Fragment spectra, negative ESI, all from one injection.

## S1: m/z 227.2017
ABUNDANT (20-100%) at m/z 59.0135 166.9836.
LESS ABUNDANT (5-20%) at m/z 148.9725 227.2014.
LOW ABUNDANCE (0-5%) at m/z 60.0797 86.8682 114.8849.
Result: Ion C14H27O2-, likely [M-H]- of C14H28O2; structure open. Class: Fatty Acyls. Estimated probability 0.94. Retention 18.8 min. CE 35.
Candidates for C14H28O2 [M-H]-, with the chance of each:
Dodecyl acetate, CCCCCCCCCCCCOC(C)=O (0.11)
Myristic acid, CCCCCCCCCCCCCC(=O)O (0.10)
not listed (0.79)
Peak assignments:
m/z 227.2014 C14H27O2- precursor
m/z 59.0135 C2H3O2-

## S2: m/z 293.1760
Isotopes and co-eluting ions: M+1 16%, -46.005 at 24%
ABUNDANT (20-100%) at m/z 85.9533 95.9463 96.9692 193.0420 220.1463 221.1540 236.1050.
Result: Composition C17H25O4-; not identified further. Estimated probability 1.00. Retention 18.8 min. CE 35.
Peak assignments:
m/z 236.1050 C13H16O4-•
m/z 221.1540 C14H21O2- (C3H4O2 lost)
m/z 220.1463 C14H20O2-•

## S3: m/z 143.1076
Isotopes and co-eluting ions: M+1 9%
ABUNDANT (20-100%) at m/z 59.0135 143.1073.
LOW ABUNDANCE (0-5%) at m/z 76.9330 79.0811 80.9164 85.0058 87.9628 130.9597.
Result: Ion C8H15O2-, likely [M-H]- of C8H16O2; structure open. Estimated probability 0.95. Retention 18.9 min. CE 35.
Candidates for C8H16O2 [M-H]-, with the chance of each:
Hexyl acetate, CCCCCCOC(C)=O (0.25)
not listed (0.75)
Peak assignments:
m/z 143.1073 C8H15O2- precursor
m/z 59.0135 C2H3O2- (C6H12 lost)

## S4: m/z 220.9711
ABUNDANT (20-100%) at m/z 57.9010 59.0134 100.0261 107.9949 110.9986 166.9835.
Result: Unassigned. Retention 18.9 min. CE 35.

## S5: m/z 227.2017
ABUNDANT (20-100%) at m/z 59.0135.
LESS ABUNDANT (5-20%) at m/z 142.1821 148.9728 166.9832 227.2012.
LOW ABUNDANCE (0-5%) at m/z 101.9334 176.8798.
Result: Ion C14H27O2-, likely [M-H]- of C14H28O2; structure open. Class: Fatty Acyls. Estimated probability 0.94. Retention 18.9 min. CE 35.
Candidates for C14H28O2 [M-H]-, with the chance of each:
Dodecyl acetate, CCCCCCCCCCCCOC(C)=O (0.11)
Myristic acid, CCCCCCCCCCCCCC(=O)O (0.10)
not listed (0.79)
Peak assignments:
m/z 227.2012 C14H27O2- precursor
m/z 59.0135 C2H3O2-

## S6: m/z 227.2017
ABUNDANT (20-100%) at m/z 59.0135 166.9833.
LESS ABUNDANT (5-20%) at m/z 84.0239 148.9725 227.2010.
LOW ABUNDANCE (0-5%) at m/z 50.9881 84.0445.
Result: Ion C14H27O2-, likely [M-H]- of C14H28O2; structure open. Class: Fatty Acyls. Estimated probability 0.94. Retention 19.0 min. CE 35.
Candidates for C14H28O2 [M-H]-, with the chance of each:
Dodecyl acetate, CCCCCCCCCCCCOC(C)=O (0.11)
Myristic acid, CCCCCCCCCCCCCC(=O)O (0.10)
not listed (0.79)
Peak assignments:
m/z 227.2010 C14H27O2- precursor
m/z 59.0135 C2H3O2-

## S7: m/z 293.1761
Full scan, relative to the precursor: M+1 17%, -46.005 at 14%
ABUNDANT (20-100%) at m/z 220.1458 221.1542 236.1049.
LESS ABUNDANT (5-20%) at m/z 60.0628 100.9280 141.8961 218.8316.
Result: Composition C17H25O4-; not identified further. Estimated probability 1.00. Retention 19.0 min. CE 35.
Peak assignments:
m/z 236.1049 C13H16O4-•
m/z 221.1542 C14H21O2- (C3H4O2 lost)
m/z 220.1458 C14H20O2-•

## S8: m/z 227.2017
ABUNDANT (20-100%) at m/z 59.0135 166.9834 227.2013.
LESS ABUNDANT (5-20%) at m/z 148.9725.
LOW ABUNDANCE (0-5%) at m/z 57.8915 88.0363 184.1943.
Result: Ion C14H27O2-, likely [M-H]- of C14H28O2; structure open. Class: Fatty Acyls. Estimated probability 0.94. Retention 19.1 min. CE 35.
Candidates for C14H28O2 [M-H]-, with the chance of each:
Dodecyl acetate, CCCCCCCCCCCCOC(C)=O (0.11)
Myristic acid, CCCCCCCCCCCCCC(=O)O (0.10)
not listed (0.79)
Peak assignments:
m/z 227.2013 C14H27O2- precursor
m/z 59.0135 C2H3O2-

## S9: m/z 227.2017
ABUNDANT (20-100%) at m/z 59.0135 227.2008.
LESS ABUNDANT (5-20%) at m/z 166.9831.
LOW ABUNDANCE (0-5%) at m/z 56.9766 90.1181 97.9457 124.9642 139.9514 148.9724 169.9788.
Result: Ion C14H27O2-, likely [M-H]- of C14H28O2; structure open. Class: Fatty Acyls. Estimated probability 0.93. Retention 19.2 min. CE 35.
Candidates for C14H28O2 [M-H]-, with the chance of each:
Dodecyl acetate, CCCCCCCCCCCCOC(C)=O (0.11)
Myristic acid, CCCCCCCCCCCCCC(=O)O (0.10)
not listed (0.79)
Peak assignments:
m/z 227.2008 C14H27O2- precursor
m/z 59.0135 C2H3O2-

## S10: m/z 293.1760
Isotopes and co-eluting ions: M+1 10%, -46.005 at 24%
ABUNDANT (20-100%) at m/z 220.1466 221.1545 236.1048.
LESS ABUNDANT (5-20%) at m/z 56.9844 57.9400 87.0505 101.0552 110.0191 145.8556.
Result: Composition C17H25O4-; not identified further. Estimated probability 1.00. Retention 19.2 min. CE 35.
Peak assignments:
m/z 236.1048 C13H16O4-•
m/z 221.1545 C14H21O2- (C3H4O2 lost)
m/z 220.1466 C14H20O2-•

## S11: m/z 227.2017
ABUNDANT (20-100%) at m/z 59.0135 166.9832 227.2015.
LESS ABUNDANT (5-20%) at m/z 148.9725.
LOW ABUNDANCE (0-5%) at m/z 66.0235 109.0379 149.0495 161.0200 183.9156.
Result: Ion C14H27O2-, likely [M-H]- of C14H28O2; structure open. Class: Fatty Acyls. Estimated probability 0.94. Retention 19.3 min. CE 35.
Candidates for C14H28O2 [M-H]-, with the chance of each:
Dodecyl acetate, CCCCCCCCCCCCOC(C)=O (0.11)
Myristic acid, CCCCCCCCCCCCCC(=O)O (0.10)
not listed (0.79)
Peak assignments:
m/z 227.2015 C14H27O2- precursor
m/z 59.0135 C2H3O2-

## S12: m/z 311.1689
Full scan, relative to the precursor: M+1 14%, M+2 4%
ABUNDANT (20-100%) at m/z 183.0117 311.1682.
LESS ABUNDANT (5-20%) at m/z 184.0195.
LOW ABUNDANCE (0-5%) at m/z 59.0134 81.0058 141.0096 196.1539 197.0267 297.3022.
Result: Ion C17H27O3S-, likely [M-H]- of C17H28O3S; structure open. Class: Benzene and substituted derivatives. Estimated probability 0.97. Retention 19.3 min. CE 35.
Candidates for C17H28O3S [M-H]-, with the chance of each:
4-undecan-3-ylbenzenesulfonic acid, CCCCCCCCC(CC)c1ccc(S(=O)(=O)O)cc1 (0.13)
4-undecan-6-ylbenzenesulfonic acid, CCCCCC(CCCCC)c1ccc(S(=O)(=O)O)cc1 (0.11)
C11-LAS, CCCCCCC(CCCC)c1ccc(S(=O)(=O)O)cc1 (0.07)
4-undecan-2-ylbenzenesulfonic acid, CCCCCCCCCC(C)c1ccc(S(=O)(=O)O)cc1 (0.07)
not listed (0.62)
Peak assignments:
m/z 311.1682 C17H27O3S- precursor
m/z 197.0267 C9H9O3S-
m/z 184.0195 C8H8O3S-•
m/z 183.0117 C8H7O3S-
m/z 59.0134 C2H3O2-

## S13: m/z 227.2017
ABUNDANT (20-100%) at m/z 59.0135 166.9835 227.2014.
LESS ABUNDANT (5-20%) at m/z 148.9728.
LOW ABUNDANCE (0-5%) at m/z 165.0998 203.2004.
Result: Ion C14H27O2-, likely [M-H]- of C14H28O2; structure open. Class: Fatty Acyls. Estimated probability 0.94. Retention 19.4 min. CE 35.
Candidates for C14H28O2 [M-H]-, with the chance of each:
Dodecyl acetate, CCCCCCCCCCCCOC(C)=O (0.11)
Myristic acid, CCCCCCCCCCCCCC(=O)O (0.10)
not listed (0.79)
Peak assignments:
m/z 227.2014 C14H27O2- precursor
m/z 59.0135 C2H3O2-

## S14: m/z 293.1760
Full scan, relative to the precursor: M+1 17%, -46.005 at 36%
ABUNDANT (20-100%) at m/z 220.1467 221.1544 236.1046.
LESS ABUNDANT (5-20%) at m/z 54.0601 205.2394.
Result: Composition C17H25O4-; not identified further. Class: Prenol lipids. Estimated probability 1.00. Retention 19.4 min. CE 35.
Peak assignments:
m/z 236.1046 C13H16O4-•
m/z 221.1544 C14H21O2- (C3H4O2 lost)
m/z 220.1467 C14H20O2-•

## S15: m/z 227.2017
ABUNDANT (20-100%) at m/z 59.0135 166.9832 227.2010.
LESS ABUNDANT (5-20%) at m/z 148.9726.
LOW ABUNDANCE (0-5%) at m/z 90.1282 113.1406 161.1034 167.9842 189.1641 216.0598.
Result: Ion C14H27O2-, likely [M-H]- of C14H28O2; structure open. Class: Fatty Acyls. Estimated probability 0.93. Retention 19.4 min. CE 35.
Candidates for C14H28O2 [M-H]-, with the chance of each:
Dodecyl acetate, CCCCCCCCCCCCOC(C)=O (0.11)
Myristic acid, CCCCCCCCCCCCCC(=O)O (0.10)
not listed (0.79)
Peak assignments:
m/z 227.2010 C14H27O2- precursor
m/z 59.0135 C2H3O2-

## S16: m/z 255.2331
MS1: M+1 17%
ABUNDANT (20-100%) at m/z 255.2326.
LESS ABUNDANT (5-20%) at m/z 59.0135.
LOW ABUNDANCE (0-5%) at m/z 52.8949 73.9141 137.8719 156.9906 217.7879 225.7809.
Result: Composition C16H31O2-; not identified further. Estimated probability 0.96. Retention 19.5 min. CE 35.
Candidates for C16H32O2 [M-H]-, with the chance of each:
tetradecan-2-yl acetate, CCCCCCCCCCCCC(C)OC(C)=O (0.08)
tetradecan-6-yl acetate, CCCCCCCCC(CCCCC)OC(C)=O (0.05)
Tetradecyl acetate, CCCCCCCCCCCCCCOC(C)=O (0.05)
tetradecan-7-yl acetate, CCCCCCCC(CCCCCC)OC(C)=O (0.05)
not listed (0.77)
Peak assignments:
m/z 255.2326 C16H31O2- precursor
m/z 59.0135 C2H3O2-

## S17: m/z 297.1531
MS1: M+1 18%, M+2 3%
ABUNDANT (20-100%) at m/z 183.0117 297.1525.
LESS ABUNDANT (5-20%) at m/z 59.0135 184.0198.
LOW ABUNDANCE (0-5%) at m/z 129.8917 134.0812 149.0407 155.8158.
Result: Ion C16H25O3S-, likely [M-H]- of C16H26O3S; structure open. Class: Benzene and substituted derivatives. Estimated probability 0.99. Retention 19.5 min. CE 35.
Candidates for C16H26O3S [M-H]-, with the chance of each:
4-decan-2-ylbenzenesulfonic acid, CCCCCCCCC(C)c1ccc(S(=O)(=O)O)cc1 (0.09)
4-decan-3-ylbenzenesulfonic acid, CCCCCCCC(CC)c1ccc(S(=O)(=O)O)cc1 (0.06)
not listed (0.85)
Peak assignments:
m/z 297.1525 C16H25O3S- precursor
m/z 184.0198 C8H8O3S-•
m/z 183.0117 C8H7O3S-
m/z 59.0135 C2H3O2-

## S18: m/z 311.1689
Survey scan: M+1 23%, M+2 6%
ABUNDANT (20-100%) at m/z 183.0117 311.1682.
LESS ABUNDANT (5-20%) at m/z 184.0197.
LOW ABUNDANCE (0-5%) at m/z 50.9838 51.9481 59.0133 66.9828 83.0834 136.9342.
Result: Ion C17H27O3S-, likely [M-H]- of C17H28O3S; structure open. Class: Benzene and substituted derivatives. Estimated probability 0.96. Retention 19.5 min. CE 35.
Candidates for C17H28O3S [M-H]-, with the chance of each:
4-undecan-3-ylbenzenesulfonic acid, CCCCCCCCC(CC)c1ccc(S(=O)(=O)O)cc1 (0.13)
4-undecan-6-ylbenzenesulfonic acid, CCCCCC(CCCCC)c1ccc(S(=O)(=O)O)cc1 (0.11)
C11-LAS, CCCCCCC(CCCC)c1ccc(S(=O)(=O)O)cc1 (0.07)
4-undecan-2-ylbenzenesulfonic acid, CCCCCCCCCC(C)c1ccc(S(=O)(=O)O)cc1 (0.07)
not listed (0.62)
Peak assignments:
m/z 311.1682 C17H27O3S- precursor
m/z 184.0197 C8H8O3S-•
m/z 183.0117 C8H7O3S-
m/z 59.0133 C2H3O2-

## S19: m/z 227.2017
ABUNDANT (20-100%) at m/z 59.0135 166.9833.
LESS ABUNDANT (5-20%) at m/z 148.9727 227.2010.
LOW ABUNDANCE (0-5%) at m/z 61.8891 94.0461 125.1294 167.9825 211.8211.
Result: Ion C14H27O2-, likely [M-H]- of C14H28O2; structure open. Class: Fatty Acyls. Estimated probability 0.94. Retention 19.5 min. CE 35.
Candidates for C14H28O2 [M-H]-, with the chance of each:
Dodecyl acetate, CCCCCCCCCCCCOC(C)=O (0.11)
Myristic acid, CCCCCCCCCCCCCC(=O)O (0.10)
not listed (0.79)
Peak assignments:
m/z 227.2010 C14H27O2- precursor
m/z 59.0135 C2H3O2-

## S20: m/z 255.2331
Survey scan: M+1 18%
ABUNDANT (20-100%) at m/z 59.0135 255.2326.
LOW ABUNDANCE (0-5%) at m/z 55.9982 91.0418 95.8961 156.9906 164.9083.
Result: Composition C16H31O2-; not identified further. Estimated probability 0.95. Retention 19.6 min. CE 35.
Candidates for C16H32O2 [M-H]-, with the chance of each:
tetradecan-2-yl acetate, CCCCCCCCCCCCC(C)OC(C)=O (0.08)
Tetradecyl acetate, CCCCCCCCCCCCCCOC(C)=O (0.06)
tetradecan-6-yl acetate, CCCCCCCCC(CCCCC)OC(C)=O (0.05)
tetradecan-7-yl acetate, CCCCCCCC(CCCCCC)OC(C)=O (0.04)
not listed (0.77)
Peak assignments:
m/z 255.2326 C16H31O2- precursor
m/z 59.0135 C2H3O2-

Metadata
Source: Vibrio cholerae
Acquired on: Thermo Fusion Orbitrap
Material: bacterial cells
Method: hilic neg
Genotype: wild type
Strain: N16961 background
Sample: sample source: Bacterial origin
Project: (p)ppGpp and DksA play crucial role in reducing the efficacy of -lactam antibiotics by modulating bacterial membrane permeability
